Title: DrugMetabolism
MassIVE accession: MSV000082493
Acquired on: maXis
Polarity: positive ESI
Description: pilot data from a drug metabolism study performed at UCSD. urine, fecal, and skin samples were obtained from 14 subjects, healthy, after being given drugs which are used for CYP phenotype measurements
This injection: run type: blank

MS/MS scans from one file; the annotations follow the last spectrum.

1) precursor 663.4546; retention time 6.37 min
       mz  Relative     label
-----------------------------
  663.455      1000 C42H64O4P+ (precursor)
  609.392        49
  608.399       218
  607.391       592 C38H56O4P+ (C4H8 lost)
  607.310        19
  553.341        34
  552.333       182
  551.330       357 C34H48O4P+
  551.272        17
  541.401        18
  496.268       113
  495.267       322 C30H40O4P+
  483.354        37
  440.214        27
  439.206        82
  425.318        16
  384.139        21
  383.146        60
  365.137        19
  327.080        32
  309.224        17
  291.219        21
  233.176        56
  232.165        21
  204.151        22
  195.141        20
  176.134        18
  175.130       150
  166.124        48
  137.104        42
  117.088       160
  115.072        35
  108.082        69
  101.092        34
   99.076        82
   87.040        25
2) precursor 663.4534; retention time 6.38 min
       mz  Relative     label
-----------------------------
  663.453      1000 C42H64O4P+ (precursor)
  610.409        12
  609.404        50 C38H58O4P+ (C4H6 lost)
  608.395       244
  607.391       626 C38H56O4P+ (C4H8 lost)
  553.338        19 C34H50O4P+
  552.329       174
  551.329       404 C34H48O4P+
  497.278        17 C30H42O4P+
  496.270       182
  495.265       433 C30H40O4P+
  440.211        24
  439.203       118 C26H32O4P+
  425.308        16
  407.297        16
  384.149        33
  383.139        62 C22H24O4P+
  349.268        12
  328.079        20
  327.080        55
  307.112        13
  251.047        16
  233.176        64
  231.160        14
  204.155        13
  175.130        75
  166.125        35
  157.118        18
  137.103        38
  118.091        15
  117.087        80
  115.071        23
  108.083        42
  101.092        11
   99.076        16
   87.039        13
3) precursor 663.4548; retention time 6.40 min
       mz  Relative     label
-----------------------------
  663.454      1000 C42H64O4P+ (precursor)
  609.401        39 C38H58O4P+ (C4H6 lost)
  608.394       238
  607.391       465 C38H56O4P+ (C4H8 lost)
  553.334        18
  552.333       119
  551.328       366 C34H48O4P+
  497.274        17
  496.270       125
  495.266       322 C30H40O4P+
  483.354        19
  440.206        39
  439.204       103 C26H32O4P+
  425.323         8
  384.144         8
  383.140        79 C22H24O4P+
  367.263         9
  363.170        11
  327.078        44
  309.227         8
  307.110        12
  292.216        10
  251.049        29
  233.172        35
  204.151        14
  195.145         8
  175.131        56
  166.126         7
  157.120        18
  137.105        32
  117.087        71
  115.071        19
  108.084        38
  101.091        14
   99.074        15
   87.038        12
4) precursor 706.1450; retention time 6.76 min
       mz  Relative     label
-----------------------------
  706.148       587 C27H31F2N3O15P+ (precursor)
  672.464        21
  669.456        21
  641.224        21
  618.003        21
  525.351        21
  505.339        41
  493.323        21
  467.310        35
  438.784        25
  415.242        44
  393.227        23
  367.139        34
  366.179        32
  366.139       280
  365.136      1000
  337.109        33
  325.223        21
  321.197        21
  315.300        22
  294.087        26
  291.219        28
  291.170        25
  286.848        25
  283.266        22
  278.932        20
  234.176        23
  204.146        20
  193.771        35
  175.131        78 C9H19O3+
  172.989        29
  166.127        64
  157.123        28
  117.084        36
  108.082        39
  101.091        28
5) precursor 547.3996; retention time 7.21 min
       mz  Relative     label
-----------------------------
  545.472        50
  529.951        39
  523.089        35
  511.534        36
  511.343        44
  509.458        40
  502.272        36
  498.986        40
  484.958        35
  479.234        46
  418.750        47
  414.382        53
  399.684        42
  359.031        33
  338.104        51
  337.103        94
  331.197        36
  324.150       104
  323.149       274 C17H23O6+
  323.113        39
  311.149        42 C16H23O6+
  308.152        39
  307.148        49
  306.137       232
  305.138      1000 C17H21O5+
  298.347        44
  255.178        33
  251.198        33
  248.140        36
  211.114        36
  196.045        38
  193.011       203 C9H5O5+
  124.076        46
  115.958        35
  114.134        81
   79.049        44

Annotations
1 (663.4546): [M+H]+ of C42H63O4P. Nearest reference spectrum Tris(2,4-di-tert-butylphenyl)phosphate, CC(C)(C)c1ccc(OP(=O)(Oc2ccc(C(C)(C)C)cc2C(C)(C)C)Oc2ccc(C(C)(C)C)cc2C(C)(C)C)c(C(C)(C)C)c1; the fit is partial, so an isomer is as likely.
2 (663.4534): [M+H]+ of Tris(2,4-di-tert-butylphenyl)phosphate (C42H63O4P); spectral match. CC(C)(C)c1ccc(OP(=O)(Oc2ccc(C(C)(C)C)cc2C(C)(C)C)Oc2ccc(C(C)(C)C)cc2C(C)(C)C)c(C(C)(C)C)c1
3 (663.4548): Level 2: Tris(2,4-di-tert-butylphenyl)phosphate | C42H63O4P | [M+H]+ | CC(C)(C)c1ccc(OP(=O)(Oc2ccc(C(C)(C)C)cc2C(C)(C)C)Oc2ccc(C(C)(C)C)cc2C(C)(C)C)c(C(C)(C)C)c1
4 (706.1450): Ion C27H31F2N3O15P+; neutral C27H30F2N3O15P, RDBE 14; structure open.
5 (547.3996): Likely formula C33H54O6 ([M+H]+, ion C33H55O6+).
Chance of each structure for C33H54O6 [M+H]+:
- Tris(2-ethylhexyl)trimellitate, CCCCC(CC)COC(=O)c1ccc(C(=O)OCC(CC)CCCC)c(C(=O)OCC(CC)CCCC)c1, p=34%
- trioctyl benzene-1,2,4-tricarboxylate, CCCCCCCCOC(=O)c1ccc(C(=O)OCCCCCCCC)c(C(=O)OCCCCCCCC)c1, p=30%
- trioctan-2-yl benzene-1,2,4-tricarboxylate, CCCCCCC(C)OC(=O)c1ccc(C(=O)OC(C)CCCCCC)c(C(=O)OC(C)CCCCCC)c1, p=4%
- none of these, p=32%
